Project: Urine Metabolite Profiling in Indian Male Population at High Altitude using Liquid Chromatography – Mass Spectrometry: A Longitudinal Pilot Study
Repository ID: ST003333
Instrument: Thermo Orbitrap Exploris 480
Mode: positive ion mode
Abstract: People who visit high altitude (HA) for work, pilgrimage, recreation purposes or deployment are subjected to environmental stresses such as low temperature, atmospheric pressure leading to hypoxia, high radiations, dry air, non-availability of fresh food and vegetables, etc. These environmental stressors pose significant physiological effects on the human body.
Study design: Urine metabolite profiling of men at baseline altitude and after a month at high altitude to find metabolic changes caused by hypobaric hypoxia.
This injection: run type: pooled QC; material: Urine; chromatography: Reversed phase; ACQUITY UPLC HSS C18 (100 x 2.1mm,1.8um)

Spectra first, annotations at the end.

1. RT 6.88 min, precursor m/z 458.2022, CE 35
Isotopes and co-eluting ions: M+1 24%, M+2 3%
85.0284 -> 3; 113.0236 -> 3; 141.0182 -> 11 "C6H5O4+"; 142.0218 -> 5; 151.0753 -> 100 "C9H11O2+";
152.0787 -> 73; 153.0809 -> 4; 175.0754 -> 5 "C11H11O2+"; 176.0786 -> 4; 231.1381 -> 7 "C15H19O2+";
247.1328 -> 23 "C15H19O3+"; 248.1363 -> 36; 249.1377 -> 3; 266.1474 -> 6
2. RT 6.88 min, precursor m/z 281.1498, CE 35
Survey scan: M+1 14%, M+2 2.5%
133.0648 -> 11 "C9H9O+"; 134.0964 -> 100 "C9H12N+"; 135.0999 -> 7; 148.1122 -> 76 "C10H14N+"; 149.1155 -> 10;
175.1227 -> 13 "C11H15N2+"; 176.1069 -> 47 "C11H14NO+"; 193.1339 -> 8 "C11H17N2O+ (loss of C3H4O3)"; 197.1285 -> 20 "C10H17N2O2+ (loss of C4H4O2)"; 211.1443 -> 44 "C11H19N2O2+ (loss of C3H2O2)";
221.1288 -> 5 "C12H17N2O2+ (loss of C2H4O2)"; 239.1391 -> 42 "C12H19N2O3+ (loss of C2H2O)"; 253.1548 -> 68 "C13H21N2O3+ (loss of CO)"; 254.1592 -> 8
3. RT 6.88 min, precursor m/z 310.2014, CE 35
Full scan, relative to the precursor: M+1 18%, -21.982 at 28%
60.0808 -> 9 "C3H10N+"; 85.0284 -> 100 "C4H5O2+"; 86.0318 -> 28; 87.0325 -> 2; 93.0699 -> 9 "C7H9+";
94.0732 -> 5; 121.1012 -> 4 "C9H13+"; 122.1046 -> 5; 144.1018 -> 3; 149.0962 -> 2;
150.0996 -> 2; 157.0498 -> 3; 169.0861 -> 4 "C9H13O3+"; 252.1317 -> 6
4. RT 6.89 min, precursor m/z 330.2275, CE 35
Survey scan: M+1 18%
60.0808 -> 19 "C3H10N+"; 67.0543 -> 14 "C5H7+"; 83.0856 -> 4; 85.0284 -> 20 "C4H5O2+"; 109.1012 -> 100 "C8H13+";
110.1046 -> 9; 127.1118 -> 82 "C8H15O+"; 128.1152 -> 5; 144.1022 -> 6 "C7H14NO2+"; 145.0496 -> 6 "C6H9O4+";
151.1116 -> 2; 253.1440 -> 2; 271.1542 -> 6 "C14H23O5+ (loss of C3H9N)"; 330.2278 -> 67 "C17H32NO5+ (precursor)"
5. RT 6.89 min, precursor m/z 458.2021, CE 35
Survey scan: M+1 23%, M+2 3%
85.0284 -> 2; 113.0234 -> 2; 127.0754 -> 4; 141.0183 -> 9 "C6H5O4+"; 151.0753 -> 100 "C9H11O2+";
152.0788 -> 8; 159.0288 -> 3; 175.0754 -> 3; 229.1223 -> 3; 247.0973 -> 1;
247.1329 -> 37 "C15H19O3+"; 248.1365 -> 6; 265.1438 -> 6 "C15H21O4+"; 330.1456 -> 2
6. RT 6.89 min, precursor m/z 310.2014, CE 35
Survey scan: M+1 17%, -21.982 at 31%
60.0808 -> 7 "C3H10N+"; 79.0542 -> 3; 81.0699 -> 4; 85.0284 -> 100 "C4H5O2+"; 86.0317 -> 4;
93.0699 -> 7 "C7H9+"; 105.0698 -> 3; 107.0856 -> 3; 121.1011 -> 8 "C9H13+"; 144.1018 -> 3;
149.0961 -> 5 "C10H13O+"; 157.0495 -> 7 "C7H9O4+"; 251.1279 -> 7 "C14H19O4+ (loss of C3H9N)"; 310.2014 -> 17 "C17H28NO4+ (precursor)"
7. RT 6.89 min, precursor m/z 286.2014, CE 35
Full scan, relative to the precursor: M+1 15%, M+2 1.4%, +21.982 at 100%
60.0808 -> 10 "C3H10N+"; 84.0443 -> 1; 85.0284 -> 100 "C4H5O2+"; 86.0317 -> 4; 97.1012 -> 5 "C7H13+";
125.0959 -> 4; 143.1065 -> 3; 144.1019 -> 3; 170.0448 -> 2; 227.1278 -> 14 "C12H19O4+ (loss of C3H9N)";
228.1309 -> 2; 229.1435 -> 1; 233.1168 -> 1; 286.2014 -> 24 "C15H28NO4+ (precursor)"
8. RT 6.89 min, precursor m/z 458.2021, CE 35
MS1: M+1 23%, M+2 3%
85.0284 -> 4; 113.0233 -> 3; 141.0182 -> 9 "C6H5O4+"; 142.0216 -> 3; 151.0754 -> 100 "C9H11O2+";
152.0787 -> 63; 153.0804 -> 3; 175.0757 -> 4; 231.1383 -> 7 "C15H19O2+"; 247.1329 -> 21 "C15H19O3+";
248.1363 -> 38; 249.1387 -> 5; 265.1436 -> 3; 266.1469 -> 6
9. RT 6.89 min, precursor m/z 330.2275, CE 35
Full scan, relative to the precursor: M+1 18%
60.0808 -> 29 "C3H10N+"; 67.0542 -> 18 "C5H7+"; 85.0284 -> 33 "C4H5O2+"; 109.1012 -> 100 "C8H13+"; 110.1045 -> 78;
127.1117 -> 84 "C8H15O+"; 128.1151 -> 65; 173.1326 -> 21 "C13H17+"; 201.1275 -> 17 "C14H17O+"; 209.1531 -> 18 "C13H21O2+";
219.1379 -> 41 "C14H19O2+"; 237.1487 -> 30 "C14H21O3+ (loss of C3H11NO2)"; 255.1589 -> 15 "C14H23O4+ (loss of C3H9NO)"; 272.1576 -> 14
10. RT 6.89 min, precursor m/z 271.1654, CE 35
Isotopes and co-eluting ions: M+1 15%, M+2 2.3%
55.0542 -> 11 "C4H7+"; 83.0604 -> 7 "C4H7N2+"; 83.0855 -> 4 "C6H11+"; 84.0444 -> 20 "C4H6NO+"; 97.1012 -> 23 "C7H13+";
101.0709 -> 20 "C4H9N2O+"; 125.0961 -> 24 "C8H13O+"; 129.0658 -> 22 "C5H9N2O2+"; 130.0498 -> 100 "C5H8NO3+"; 131.0531 -> 5;
142.1226 -> 11 "C8H16NO+"; 147.0764 -> 49 "C5H11N2O3+"; 148.0802 -> 4; 271.1653 -> 4 "C13H23N2O4+ (precursor)"
11. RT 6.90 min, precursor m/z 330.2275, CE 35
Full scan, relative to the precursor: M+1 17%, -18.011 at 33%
59.0490 -> 2; 60.0808 -> 20 "C3H10N+"; 67.0542 -> 15 "C5H7+"; 83.0854 -> 2; 85.0284 -> 24 "C4H5O2+";
109.1012 -> 100 "C8H13+"; 110.1044 -> 9; 127.1117 -> 87 "C8H15O+"; 128.1149 -> 7; 144.1019 -> 5 "C7H14NO2+";
145.0495 -> 6 "C6H9O4+"; 169.1223 -> 4; 271.1544 -> 8 "C14H23O5+ (loss of C3H9N)"; 330.2276 -> 75 "C17H32NO5+ (precursor)"
12. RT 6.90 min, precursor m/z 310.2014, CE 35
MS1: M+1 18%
60.0808 -> 7 "C3H10N+"; 81.0698 -> 4; 85.0284 -> 100 "C4H5O2+"; 86.0317 -> 4; 93.0699 -> 4;
105.0698 -> 5 "C8H9+"; 107.0856 -> 3; 121.1011 -> 9 "C9H13+"; 131.0857 -> 3; 144.1017 -> 3;
149.0960 -> 4 "C10H13O+"; 157.0495 -> 9 "C7H9O4+"; 251.1281 -> 6 "C14H19O4+ (loss of C3H9N)"; 310.2017 -> 15 "C17H28NO4+ (precursor)"
13. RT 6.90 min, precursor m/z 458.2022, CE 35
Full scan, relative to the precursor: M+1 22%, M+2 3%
85.0285 -> 2; 113.0234 -> 3; 127.0756 -> 3; 141.0183 -> 10 "C6H5O4+"; 151.0753 -> 100 "C9H11O2+";
152.0786 -> 9; 159.0291 -> 2; 175.0755 -> 4; 229.1225 -> 3; 247.0970 -> 2;
247.1329 -> 36 "C15H19O3+"; 248.1360 -> 6; 265.1432 -> 4 "C15H21O4+"; 330.1457 -> 2
14. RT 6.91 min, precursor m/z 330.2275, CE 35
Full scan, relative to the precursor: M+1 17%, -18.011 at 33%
60.0807 -> 30 "C3H10N+"; 67.0543 -> 26 "C5H7+"; 85.0284 -> 74 "C4H5O2+"; 109.1012 -> 100 "C8H13+"; 110.1045 -> 87;
127.1117 -> 93 "C8H15O+"; 128.1150 -> 69; 173.1328 -> 45 "C13H17+"; 191.1429 -> 34; 201.1274 -> 38 "C14H17O+";
209.1537 -> 27 "C13H21O2+"; 219.1380 -> 73 "C14H19O2+"; 237.1487 -> 62 "C14H21O3+ (loss of C3H11NO2)"; 255.1594 -> 37 "C14H23O4+ (loss of C3H9NO)"
15. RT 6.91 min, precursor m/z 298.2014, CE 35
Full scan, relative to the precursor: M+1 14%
60.0807 -> 7 "C3H10N+"; 67.0544 -> 3; 85.0284 -> 100 "C4H5O2+"; 95.0856 -> 3; 107.0492 -> 28 "C7H7O+";
109.1011 -> 13 "C8H13+"; 133.0648 -> 27 "C9H9O+"; 137.0961 -> 10 "C9H13O+"; 155.1063 -> 3; 157.0493 -> 7 "C7H9O4+";
239.1282 -> 17 "C13H19O4+ (loss of C3H9N)"; 245.0965 -> 4; 263.1067 -> 6; 298.2014 -> 15 "C16H28NO4+ (precursor)"
16. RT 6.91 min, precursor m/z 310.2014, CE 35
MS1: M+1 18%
60.0808 -> 8 "C3H10N+"; 79.0542 -> 3; 81.0698 -> 4; 85.0284 -> 100 "C4H5O2+"; 86.0317 -> 28;
93.0698 -> 4 "C7H9+"; 121.1011 -> 5 "C9H13+"; 122.1045 -> 5; 123.1168 -> 9 "C9H15+"; 150.0993 -> 3;
157.0497 -> 6 "C7H9O4+"; 158.0529 -> 4; 252.1315 -> 5; 253.1440 -> 4 "C14H21O4+ (loss of C3H7N)"
17. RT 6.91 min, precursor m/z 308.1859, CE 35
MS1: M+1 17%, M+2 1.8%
60.0808 -> 5 "C3H10N+"; 85.0284 -> 100 "C4H5O2+"; 86.0317 -> 3; 123.0440 -> 2; 144.1018 -> 2;
147.0804 -> 25 "C10H11O+"; 148.0838 -> 2; 165.0910 -> 21 "C10H13O2+"; 166.0944 -> 2; 249.1121 -> 28 "C14H17O4+ (loss of C3H9N)";
250.1156 -> 5; 308.1857 -> 14 "C17H26NO4+ (precursor)"
18. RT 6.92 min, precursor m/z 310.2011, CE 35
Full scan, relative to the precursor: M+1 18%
60.0808 -> 6 "C3H10N+"; 81.0699 -> 5 "C6H9+"; 85.0284 -> 100 "C4H5O2+"; 86.0317 -> 4; 93.0699 -> 5 "C7H9+";
105.0698 -> 5 "C8H9+"; 107.0855 -> 4; 121.1012 -> 8 "C9H13+"; 131.0855 -> 4; 144.1019 -> 3;
149.0960 -> 4 "C10H13O+"; 157.0495 -> 9 "C7H9O4+"; 251.1279 -> 5 "C14H19O4+ (loss of C3H9N)"; 310.2014 -> 16 "C17H28NO4+ (precursor)"
19. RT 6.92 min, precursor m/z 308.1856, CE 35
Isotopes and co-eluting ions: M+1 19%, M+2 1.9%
60.0808 -> 4 "C3H10N+"; 85.0284 -> 100 "C4H5O2+"; 86.0318 -> 3; 123.0441 -> 2; 144.1021 -> 2;
147.0805 -> 22 "C10H11O+"; 148.0839 -> 2; 165.0910 -> 20 "C10H13O2+"; 166.0945 -> 2; 249.1122 -> 29 "C14H17O4+ (loss of C3H9N)";
250.1158 -> 4; 308.1859 -> 17 "C17H26NO4+ (precursor)"
20. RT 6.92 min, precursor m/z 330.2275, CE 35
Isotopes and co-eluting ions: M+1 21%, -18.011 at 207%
60.0808 -> 29 "C3H10N+"; 67.0542 -> 17 "C5H7+"; 81.0699 -> 7 "C6H9+"; 85.0284 -> 53 "C4H5O2+"; 109.1012 -> 100 "C8H13+";
110.1046 -> 9; 123.1168 -> 13 "C9H15+"; 127.1117 -> 81 "C8H15O+"; 128.1151 -> 8; 141.1274 -> 10 "C9H17O+";
144.1019 -> 9 "C7H14NO2+"; 169.1225 -> 7 "C10H17O2+"; 271.1541 -> 9 "C14H23O5+ (loss of C3H9N)"; 330.2278 -> 79 "C17H32NO5+ (precursor)"

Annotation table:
1 (458.2022): C21H32NO10+; most likely C21H28O10 as [M+NH4]+. No structure assigned. Estimated probability 0.96.
Chance of each structure for C21H28O10 [M+NH4]+: 0.18 gamma-CEHC glucuronide, Cc1c(OC2OC(C(=O)O)C(O)C(O)C2O)cc2c(c1C)OC(C)(CCC(=O)O)CC2; 0.82 none of these
2 (281.1498): C14H21N2O4+; most likely C14H20N2O4 as [M+H]+. No structure assigned.
Chance of each structure for C14H20N2O4 [M+H]+: 0.14 CC(=O)NC(CCCCn1c(C)ccc1C=O)C(=O)O (in silico); 0.09 CC(=O)NC1C=CC(CCC(NC(C)=O)C(=O)O)C=C1; 0.04 CC(=O)NC(CCCCn1cccc1C(C)=O)C(=O)O (in silico); 0.73 none of these
3 (310.2014): Level 3: CAR 10:3 | C17H27NO4 | [M+H]+. The chain is known only by its carbons and double bonds.
4 (330.2275): C17H32NO5+; most likely C17H31NO5 as [M+H]+. No structure assigned.
5 (458.2021): C21H32NO10+; most likely C21H28O10 as [M+NH4]+. No structure assigned. Likely class: Organooxygen compounds. Estimated probability 1.00.
Chance of each structure for C21H28O10 [M+NH4]+: 0.45 gamma-CEHC glucuronide, Cc1c(OC2OC(C(=O)O)C(O)C(O)C2O)cc2c(c1C)OC(C)(CCC(=O)O)CC2; 0.55 none of these
6 (310.2014): CAR 10:3, C17H27NO4, [M+H]+; acylcarnitine by its class-specific fragments.
7 (286.2014): The ion is C15H28NO4+.
8 (458.2021): C21H32NO10+; most likely C21H28O10 as [M+NH4]+. No structure assigned. Estimated probability 0.96.
Chance of each structure for C21H28O10 [M+NH4]+: 0.18 gamma-CEHC glucuronide, Cc1c(OC2OC(C(=O)O)C(O)C(O)C2O)cc2c(c1C)OC(C)(CCC(=O)O)CC2; 0.82 none of these
9 (330.2275): The ion is C17H32NO5+. Estimated probability 0.93.
10 (271.1654): C13H23N2O4+; most likely C13H22N2O4 as [M+H]+. No structure assigned. Estimated probability 0.92.
11 (330.2275): C17H32NO5+; most likely C17H31NO5 as [M+H]+. No structure assigned.
12 (310.2014): Lipid: CAR 10:3 (C17H27NO4, [M+H]+). The chain is known only by its carbons and double bonds.
13 (458.2022): C21H32NO10+; most likely C21H28O10 as [M+NH4]+. No structure assigned. Estimated probability 1.00.
Chance of each structure for C21H28O10 [M+NH4]+: 0.45 gamma-CEHC glucuronide, Cc1c(OC2OC(C(=O)O)C(O)C(O)C2O)cc2c(c1C)OC(C)(CCC(=O)O)CC2; 0.55 none of these
14 (330.2275): acylcarnitine; CAR 10:1;O; C17H31NO5; [M+H]+.
15 (298.2014): Level 3: CAR 9:2 | C16H27NO4 | [M+H]+.
16 (310.2014): Fragments are those of a acylcarnitine. Mass fits CAR 10:3, C17H27NO4, as [M+H]+.
17 (308.1859): The ion is C17H26NO4+. Estimated probability 1.00.
18 (310.2011): acylcarnitine; CAR 10:3; C17H27NO4; [M+H]+.
19 (308.1856): The ion is C17H26NO4+. Estimated probability 1.00.
20 (330.2275): Fragments are those of a acylcarnitine. Mass fits CAR 10:1;O, C17H31NO5, as [M+H]+.
